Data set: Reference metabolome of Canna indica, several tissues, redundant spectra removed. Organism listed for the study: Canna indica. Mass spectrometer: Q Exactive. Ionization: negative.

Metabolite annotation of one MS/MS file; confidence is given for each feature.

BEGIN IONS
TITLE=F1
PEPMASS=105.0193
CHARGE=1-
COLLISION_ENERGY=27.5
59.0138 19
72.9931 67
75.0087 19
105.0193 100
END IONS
The ion is C3H5O4-. Estimated probability 1.00.
Peak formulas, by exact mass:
m/z 59.0138 C2H3O2-
m/z 72.9931 C2HO3-
m/z 75.0087 C2H3O3-
m/z 105.0193 C3H5O4- precursor

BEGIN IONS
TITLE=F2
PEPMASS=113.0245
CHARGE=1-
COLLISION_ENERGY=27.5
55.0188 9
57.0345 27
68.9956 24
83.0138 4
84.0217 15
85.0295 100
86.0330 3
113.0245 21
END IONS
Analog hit: 1,2,4-benzenetriol | Oc1ccc(O)c(O)c1 | [M-H]- | delta -12.0000 | -C. Likely C5H6O3, observed as [M-H]-. Treat the relationship as a lead only.
Peak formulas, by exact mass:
m/z 55.0188 C3H3O-
m/z 57.0345 C3H5O-
m/z 83.0138 C4H3O2-
m/z 85.0295 C4H5O2-
m/z 113.0245 C5H5O3- precursor

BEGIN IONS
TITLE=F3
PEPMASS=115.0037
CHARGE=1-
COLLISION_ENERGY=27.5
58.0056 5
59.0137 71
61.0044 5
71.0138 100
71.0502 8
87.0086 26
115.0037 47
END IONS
Likely formula C4H4O4 ([M-H]-, ion C4H3O4-). Estimated probability 0.98.
Peak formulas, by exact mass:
m/z 59.0137 C2H3O2-
m/z 71.0138 C3H3O2-
m/z 87.0086 C3H3O3-
m/z 115.0037 C4H3O4- precursor
Chance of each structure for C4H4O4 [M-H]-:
Fumaric acid, O=C(O)C=CC(=O)O 28%
5-hydroxyoxolane-2,3-dione, O=C1CC(O)OC1=O 5%
3,4-dihydroxycyclobutane-1,2-dione, O=C1C(=O)C(O)C1O 4%
not listed 63%

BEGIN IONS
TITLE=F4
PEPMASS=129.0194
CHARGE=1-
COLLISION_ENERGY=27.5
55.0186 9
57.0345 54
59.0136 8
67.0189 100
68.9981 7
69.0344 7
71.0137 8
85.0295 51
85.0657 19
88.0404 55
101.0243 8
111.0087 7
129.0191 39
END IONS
Likely formula C5H6O4 ([M-H]-, ion C5H5O4-). Estimated probability 0.97.
Peak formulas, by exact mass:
m/z 55.0186 C3H3O-
m/z 57.0345 C3H5O-
m/z 59.0136 C2H3O2-
m/z 67.0189 C4H3O-
m/z 68.9981 C3HO2-
m/z 71.0137 C3H3O2-
m/z 85.0295 C4H5O2-
m/z 101.0243 C4H5O3-
m/z 111.0087 C5H3O3-
m/z 129.0191 C5H5O4- precursor
Chance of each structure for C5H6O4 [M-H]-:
3-hydroxy-2,3-dihydrofuran-5-carboxylic acid, O=C(O)C1=CC(O)CO1 21%
4-(hydroxymethyl)-3,6-dioxabicyclo[3.1.0]hexan-2-one, O=C1OC(CO)C2OC12 10%
5-hydroxy-3,7-dioxabicyclo[4.1.0]heptan-2-one, O=C1OCC(O)C2OC12 5%
not listed 64%

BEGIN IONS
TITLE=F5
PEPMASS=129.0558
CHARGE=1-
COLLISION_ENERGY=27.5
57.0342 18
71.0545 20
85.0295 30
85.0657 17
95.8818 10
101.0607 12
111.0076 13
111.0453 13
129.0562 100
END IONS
The ion is C6H9O3-. Estimated probability 1.00.
Peak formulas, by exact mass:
m/z 57.0342 C3H5O-
m/z 85.0295 C4H5O2-
m/z 85.0657 C5H9O-
m/z 101.0607 C5H9O2-
m/z 111.0453 C6H7O2-
m/z 129.0562 C6H9O3- precursor

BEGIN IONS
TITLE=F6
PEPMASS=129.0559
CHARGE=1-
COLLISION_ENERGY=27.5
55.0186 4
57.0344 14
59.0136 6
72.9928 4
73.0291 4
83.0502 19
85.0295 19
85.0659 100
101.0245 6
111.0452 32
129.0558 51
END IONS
The ion is C6H9O3-. Estimated probability 1.00.
Peak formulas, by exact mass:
m/z 55.0186 C3H3O-
m/z 57.0344 C3H5O-
m/z 59.0136 C2H3O2-
m/z 83.0502 C5H7O-
m/z 85.0295 C4H5O2-
m/z 85.0659 C5H9O-
m/z 101.0245 C4H5O3-
m/z 111.0452 C6H7O2-
m/z 129.0558 C6H9O3- precursor

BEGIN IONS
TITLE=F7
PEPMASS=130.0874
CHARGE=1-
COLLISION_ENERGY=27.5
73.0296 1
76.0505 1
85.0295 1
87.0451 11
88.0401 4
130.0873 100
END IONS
Likely formula C6H13NO2 ([M-H]-, ion C6H12NO2-). Estimated probability 0.93.
Peak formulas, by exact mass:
m/z 73.0296 C3H5O2-
m/z 85.0295 C4H5O2-
m/z 87.0451 C4H7O2-
m/z 88.0401 C3H6NO2-
m/z 130.0873 C6H12NO2- precursor

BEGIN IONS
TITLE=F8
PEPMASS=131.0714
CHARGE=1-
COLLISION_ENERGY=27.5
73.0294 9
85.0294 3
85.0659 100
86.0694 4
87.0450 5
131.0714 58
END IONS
The ion is C6H11O3-. Estimated probability 1.00.
Peak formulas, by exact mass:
m/z 73.0294 C3H5O2-
m/z 85.0659 C5H9O-
m/z 87.0450 C4H7O2-
m/z 131.0714 C6H11O3- precursor

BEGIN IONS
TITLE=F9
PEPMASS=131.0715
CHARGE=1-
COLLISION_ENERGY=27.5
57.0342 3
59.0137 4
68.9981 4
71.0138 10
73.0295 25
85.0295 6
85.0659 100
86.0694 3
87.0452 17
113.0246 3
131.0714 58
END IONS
The ion is C6H11O3-. Class: Fatty Acyls. Estimated probability 1.00.
Peak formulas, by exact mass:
m/z 59.0137 C2H3O2-
m/z 71.0138 C3H3O2-
m/z 73.0295 C3H5O2-
m/z 85.0295 C4H5O2-
m/z 85.0659 C5H9O-
m/z 87.0452 C4H7O2-
m/z 131.0714 C6H11O3- precursor

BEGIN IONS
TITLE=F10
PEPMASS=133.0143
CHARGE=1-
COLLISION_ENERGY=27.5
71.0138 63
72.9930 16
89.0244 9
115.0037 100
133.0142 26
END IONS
Malic acid, C4H6O5, [M-H]-, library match (level 2). SMILES O=C(O)CC(O)C(=O)O.
Peak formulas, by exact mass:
m/z 71.0138 C3H3O2-
m/z 72.9930 C2HO3-
m/z 89.0244 C3H5O3-
m/z 115.0037 C4H3O4-
m/z 133.0142 C4H5O5- precursor

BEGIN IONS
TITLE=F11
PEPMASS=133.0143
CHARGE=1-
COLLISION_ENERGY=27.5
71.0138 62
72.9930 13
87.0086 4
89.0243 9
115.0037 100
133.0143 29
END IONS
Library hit: Malic acid; C4H6O5; [M-H]-; O=C(O)CC(O)C(=O)O.
Peak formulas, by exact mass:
m/z 71.0138 C3H3O2-
m/z 72.9930 C2HO3-
m/z 87.0086 C3H3O3-
m/z 89.0243 C3H5O3-
m/z 115.0037 C4H3O4-
m/z 133.0143 C4H5O5- precursor

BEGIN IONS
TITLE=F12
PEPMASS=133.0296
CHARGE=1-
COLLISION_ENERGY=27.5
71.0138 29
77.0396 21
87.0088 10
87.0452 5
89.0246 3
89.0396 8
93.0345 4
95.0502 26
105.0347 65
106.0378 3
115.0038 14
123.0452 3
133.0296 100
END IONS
Likely formula C8H6O2 ([M-H]-, ion C8H5O2-). Estimated probability 0.99.
Peak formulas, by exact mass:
m/z 77.0396 C6H5-
m/z 89.0396 C7H5-
m/z 105.0347 C7H5O-
m/z 133.0296 C8H5O2- precursor
Chance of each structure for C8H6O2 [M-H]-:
2-hydroxybicyclo[4.2.0]octa-1(6),2,4-trien-7-one, O=C1Cc2c(O)cccc21 8%
Benzofuran-5-ol, Oc1ccc2occc2c1 3%
not listed 89%

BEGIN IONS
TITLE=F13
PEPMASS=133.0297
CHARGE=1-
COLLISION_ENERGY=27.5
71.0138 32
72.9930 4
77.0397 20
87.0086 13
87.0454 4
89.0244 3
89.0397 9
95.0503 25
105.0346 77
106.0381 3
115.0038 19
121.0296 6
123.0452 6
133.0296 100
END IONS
Likely formula C8H6O2 ([M-H]-, ion C8H5O2-). Estimated probability 0.98.
Peak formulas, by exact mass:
m/z 77.0397 C6H5-
m/z 89.0397 C7H5-
m/z 105.0346 C7H5O-
m/z 133.0296 C8H5O2- precursor
Chance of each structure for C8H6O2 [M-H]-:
2-hydroxybicyclo[4.2.0]octa-1(6),2,4-trien-7-one, O=C1Cc2c(O)cccc21 8%
Benzofuran-5-ol, Oc1ccc2occc2c1 3%
not listed 89%

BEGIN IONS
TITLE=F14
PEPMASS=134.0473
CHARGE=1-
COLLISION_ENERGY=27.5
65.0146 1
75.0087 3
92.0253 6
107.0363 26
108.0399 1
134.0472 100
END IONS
Best structure, with high confidence: Adenine, Nc1nc[nH]c2ncnc1-2 (C5H5N5, [M-H]-). Estimated probability 0.94.
Peak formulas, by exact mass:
m/z 92.0253 C4H2N3-
m/z 107.0363 C4H3N4-
m/z 134.0472 C5H4N5- precursor
Chance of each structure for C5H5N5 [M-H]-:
Adenine, Nc1nc[nH]c2ncnc1-2 94%
not listed 6%

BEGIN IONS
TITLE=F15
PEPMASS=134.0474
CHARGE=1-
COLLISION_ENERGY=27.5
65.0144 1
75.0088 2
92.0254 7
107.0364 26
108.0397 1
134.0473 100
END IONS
Best structure, with high confidence: Adenine, Nc1nc[nH]c2ncnc1-2 (C5H5N5, [M-H]-). Estimated probability 0.95.
Peak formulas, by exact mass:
m/z 92.0254 C4H2N3-
m/z 107.0364 C4H3N4-
m/z 134.0473 C5H4N5- precursor
Chance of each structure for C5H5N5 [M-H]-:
Adenine, Nc1nc[nH]c2ncnc1-2 95%
not listed 5%

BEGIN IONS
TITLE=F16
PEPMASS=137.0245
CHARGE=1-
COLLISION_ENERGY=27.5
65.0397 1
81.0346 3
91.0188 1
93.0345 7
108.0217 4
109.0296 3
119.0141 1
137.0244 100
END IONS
The ion is C7H5O3-. Class: Organooxygen compounds. Estimated probability 1.00.
Peak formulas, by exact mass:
m/z 65.0397 C5H5-
m/z 81.0346 C5H5O-
m/z 93.0345 C6H5O-
m/z 108.0217 C6H4O2-•
m/z 109.0296 C6H5O2-
m/z 137.0244 C7H5O3- precursor

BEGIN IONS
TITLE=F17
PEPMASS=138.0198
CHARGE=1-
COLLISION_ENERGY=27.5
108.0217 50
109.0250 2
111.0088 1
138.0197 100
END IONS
C6H4NO3- fits the precursor and fragments; [M-H]- of C6H5NO3. Structure not assigned.

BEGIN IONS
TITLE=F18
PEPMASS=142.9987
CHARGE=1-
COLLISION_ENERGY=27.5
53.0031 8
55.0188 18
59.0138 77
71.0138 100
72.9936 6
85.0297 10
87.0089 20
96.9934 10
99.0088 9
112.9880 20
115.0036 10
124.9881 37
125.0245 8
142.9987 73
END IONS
Level 3: related to the [M-H]- ion of Dehydroascorbic acid, O=C1OC(C(O)CO)C(=O)C1=O, with -CH2O (-30.0106 Da). Likely C5H4O5, observed as [M-H]-. The scaffold is a hypothesis.
Peak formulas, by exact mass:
m/z 53.0031 C3HO-
m/z 55.0188 C3H3O-
m/z 59.0138 C2H3O2-
m/z 71.0138 C3H3O2-
m/z 72.9936 C2HO3-
m/z 87.0089 C3H3O3-
m/z 96.9934 C4HO3-
m/z 99.0088 C4H3O3-
m/z 112.9880 C4HO4-
m/z 115.0036 C4H3O4-
m/z 142.9987 C5H3O5- precursor

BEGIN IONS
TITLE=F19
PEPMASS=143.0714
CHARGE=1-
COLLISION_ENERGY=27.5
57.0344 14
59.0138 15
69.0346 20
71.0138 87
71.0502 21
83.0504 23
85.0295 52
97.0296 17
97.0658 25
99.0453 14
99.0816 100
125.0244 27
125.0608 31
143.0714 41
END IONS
The ion is C7H11O3-. Estimated probability 1.00.
Peak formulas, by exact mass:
m/z 57.0344 C3H5O-
m/z 59.0138 C2H3O2-
m/z 69.0346 C4H5O-
m/z 71.0138 C3H3O2-
m/z 71.0502 C4H7O-
m/z 83.0504 C5H7O-
m/z 85.0295 C4H5O2-
m/z 97.0296 C5H5O2-
m/z 97.0658 C6H9O-
m/z 99.0453 C5H7O2-
m/z 99.0816 C6H11O-
m/z 125.0608 C7H9O2-
m/z 143.0714 C7H11O3- precursor

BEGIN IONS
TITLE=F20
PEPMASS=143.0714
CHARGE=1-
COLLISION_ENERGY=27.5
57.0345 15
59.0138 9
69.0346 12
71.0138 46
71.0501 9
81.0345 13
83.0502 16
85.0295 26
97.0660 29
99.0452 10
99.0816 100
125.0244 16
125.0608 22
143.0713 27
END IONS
The ion is C7H11O3-. Estimated probability 1.00.
Peak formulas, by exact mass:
m/z 57.0345 C3H5O-
m/z 59.0138 C2H3O2-
m/z 69.0346 C4H5O-
m/z 71.0138 C3H3O2-
m/z 71.0501 C4H7O-
m/z 81.0345 C5H5O-
m/z 83.0502 C5H7O-
m/z 85.0295 C4H5O2-
m/z 97.0660 C6H9O-
m/z 99.0452 C5H7O2-
m/z 99.0816 C6H11O-
m/z 125.0608 C7H9O2-
m/z 143.0713 C7H11O3- precursor

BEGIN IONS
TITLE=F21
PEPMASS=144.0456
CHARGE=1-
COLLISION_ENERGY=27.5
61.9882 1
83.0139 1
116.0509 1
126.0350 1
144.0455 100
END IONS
The ion is C9H6NO-. Estimated probability 1.00.
Peak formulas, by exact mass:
m/z 116.0509 C8H6N-
m/z 144.0455 C9H6NO- precursor

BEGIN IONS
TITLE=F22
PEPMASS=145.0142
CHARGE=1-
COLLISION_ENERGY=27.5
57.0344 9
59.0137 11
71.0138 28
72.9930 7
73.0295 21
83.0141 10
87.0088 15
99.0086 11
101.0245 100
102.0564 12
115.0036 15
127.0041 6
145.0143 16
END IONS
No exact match. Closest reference: 1,6-anhydro-b-glucose, OC1C2COC(O2)C(O)C1O ([M-H]- 161.0455), shifted by -16.0313 (-CH4). Ion C5H5O5-, neutral C5H6O5. The formula is firmer than the structure.
Peak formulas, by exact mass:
m/z 57.0344 C3H5O-
m/z 59.0137 C2H3O2-
m/z 71.0138 C3H3O2-
m/z 72.9930 C2HO3-
m/z 73.0295 C3H5O2-
m/z 83.0141 C4H3O2-
m/z 99.0086 C4H3O3-
m/z 101.0245 C4H5O3-
m/z 115.0036 C4H3O4-
m/z 127.0041 C5H3O4-
m/z 145.0143 C5H5O5- precursor

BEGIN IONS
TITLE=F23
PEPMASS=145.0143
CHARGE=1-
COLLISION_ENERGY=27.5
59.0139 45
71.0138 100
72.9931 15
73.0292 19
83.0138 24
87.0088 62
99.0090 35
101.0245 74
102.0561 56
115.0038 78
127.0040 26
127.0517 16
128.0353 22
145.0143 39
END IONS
The ion is C5H5O5-. Estimated probability 1.00.
Peak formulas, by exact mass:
m/z 59.0139 C2H3O2-
m/z 71.0138 C3H3O2-
m/z 72.9931 C2HO3-
m/z 73.0292 C3H5O2-
m/z 83.0138 C4H3O2-
m/z 87.0088 C3H3O3-
m/z 99.0090 C4H3O3-
m/z 101.0245 C4H5O3-
m/z 115.0038 C4H3O4-
m/z 127.0040 C5H3O4-
m/z 145.0143 C5H5O5- precursor

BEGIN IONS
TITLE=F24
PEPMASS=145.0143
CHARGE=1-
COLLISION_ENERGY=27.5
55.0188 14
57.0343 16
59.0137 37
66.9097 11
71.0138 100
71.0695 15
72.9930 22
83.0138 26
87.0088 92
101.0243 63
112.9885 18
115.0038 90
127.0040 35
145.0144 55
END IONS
Level 3: related to the [M-H]- ion of Ascorbic acid, O=C1OC(C(O)CO)C(O)=C1O, with -CH2O (-30.0106 Da). Formula C5H6O5, [M-H]-. Treat the relationship as a lead only.
Peak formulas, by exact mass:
m/z 55.0188 C3H3O-
m/z 59.0137 C2H3O2-
m/z 71.0138 C3H3O2-
m/z 72.9930 C2HO3-
m/z 83.0138 C4H3O2-
m/z 87.0088 C3H3O3-
m/z 101.0243 C4H5O3-
m/z 112.9885 C4HO4-
m/z 115.0038 C4H3O4-
m/z 127.0040 C5H3O4-
m/z 145.0144 C5H5O5- precursor

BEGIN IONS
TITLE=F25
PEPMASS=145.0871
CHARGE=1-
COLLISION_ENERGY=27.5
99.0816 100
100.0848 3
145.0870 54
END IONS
The ion is C7H13O3-. Estimated probability 1.00.
Peak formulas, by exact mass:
m/z 99.0816 C6H11O-
m/z 145.0870 C7H13O3- precursor

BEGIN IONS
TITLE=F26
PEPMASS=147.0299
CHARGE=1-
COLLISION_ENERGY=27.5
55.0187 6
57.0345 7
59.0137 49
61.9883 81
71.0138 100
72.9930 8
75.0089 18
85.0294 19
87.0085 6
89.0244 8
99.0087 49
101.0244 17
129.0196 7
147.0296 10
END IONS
The ion is C5H7O5-. Estimated probability 1.00.
Peak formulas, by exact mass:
m/z 55.0187 C3H3O-
m/z 57.0345 C3H5O-
m/z 59.0137 C2H3O2-
m/z 71.0138 C3H3O2-
m/z 72.9930 C2HO3-
m/z 75.0089 C2H3O3-
m/z 85.0294 C4H5O2-
m/z 87.0085 C3H3O3-
m/z 89.0244 C3H5O3-
m/z 99.0087 C4H3O3-
m/z 101.0244 C4H5O3-
m/z 129.0196 C5H5O4-
m/z 147.0296 C5H7O5- precursor

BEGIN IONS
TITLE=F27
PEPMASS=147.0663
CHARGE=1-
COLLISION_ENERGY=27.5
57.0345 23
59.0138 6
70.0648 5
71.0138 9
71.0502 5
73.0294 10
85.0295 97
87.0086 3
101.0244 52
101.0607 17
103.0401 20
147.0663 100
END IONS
The ion is C6H11O4-. Estimated probability 1.00.
Peak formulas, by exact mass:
m/z 57.0345 C3H5O-
m/z 59.0138 C2H3O2-
m/z 71.0138 C3H3O2-
m/z 71.0502 C4H7O-
m/z 73.0294 C3H5O2-
m/z 85.0295 C4H5O2-
m/z 101.0244 C4H5O3-
m/z 101.0607 C5H9O2-
m/z 103.0401 C4H7O3-
m/z 147.0663 C6H11O4- precursor

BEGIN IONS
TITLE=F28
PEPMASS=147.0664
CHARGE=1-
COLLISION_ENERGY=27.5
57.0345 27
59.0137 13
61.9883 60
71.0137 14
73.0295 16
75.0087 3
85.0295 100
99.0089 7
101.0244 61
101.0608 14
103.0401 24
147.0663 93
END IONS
The ion is C6H11O4-. Estimated probability 1.00.
Peak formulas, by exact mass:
m/z 57.0345 C3H5O-
m/z 59.0137 C2H3O2-
m/z 71.0137 C3H3O2-
m/z 73.0295 C3H5O2-
m/z 85.0295 C4H5O2-
m/z 99.0089 C4H3O3-
m/z 101.0244 C4H5O3-
m/z 101.0608 C5H9O2-
m/z 103.0401 C4H7O3-
m/z 147.0663 C6H11O4- precursor

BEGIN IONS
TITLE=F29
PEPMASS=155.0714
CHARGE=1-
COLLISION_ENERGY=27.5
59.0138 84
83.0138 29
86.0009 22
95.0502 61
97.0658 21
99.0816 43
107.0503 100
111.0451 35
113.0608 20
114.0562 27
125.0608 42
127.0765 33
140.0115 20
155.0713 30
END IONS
The ion is C8H11O3-. Estimated probability 1.00.
Peak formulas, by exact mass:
m/z 59.0138 C2H3O2-
m/z 83.0138 C4H3O2-
m/z 95.0502 C6H7O-
m/z 97.0658 C6H9O-
m/z 99.0816 C6H11O-
m/z 107.0503 C7H7O-
m/z 111.0451 C6H7O2-
m/z 113.0608 C6H9O2-
m/z 125.0608 C7H9O2-
m/z 127.0765 C7H11O2-
m/z 155.0713 C8H11O3- precursor

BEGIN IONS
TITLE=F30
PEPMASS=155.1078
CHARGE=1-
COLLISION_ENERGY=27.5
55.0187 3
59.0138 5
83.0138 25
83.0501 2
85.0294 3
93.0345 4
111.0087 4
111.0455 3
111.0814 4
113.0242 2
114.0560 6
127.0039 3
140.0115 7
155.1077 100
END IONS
Likely formula C9H16O2 ([M-H]-, ion C9H15O2-). Estimated probability 0.98.
Peak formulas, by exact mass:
m/z 55.0187 C3H3O-
m/z 59.0138 C2H3O2-
m/z 83.0138 C4H3O2-
m/z 83.0501 C5H7O-
m/z 85.0294 C4H5O2-
m/z 93.0345 C6H5O-
m/z 111.0455 C6H7O2-
m/z 111.0814 C7H11O-
m/z 155.1077 C9H15O2- precursor
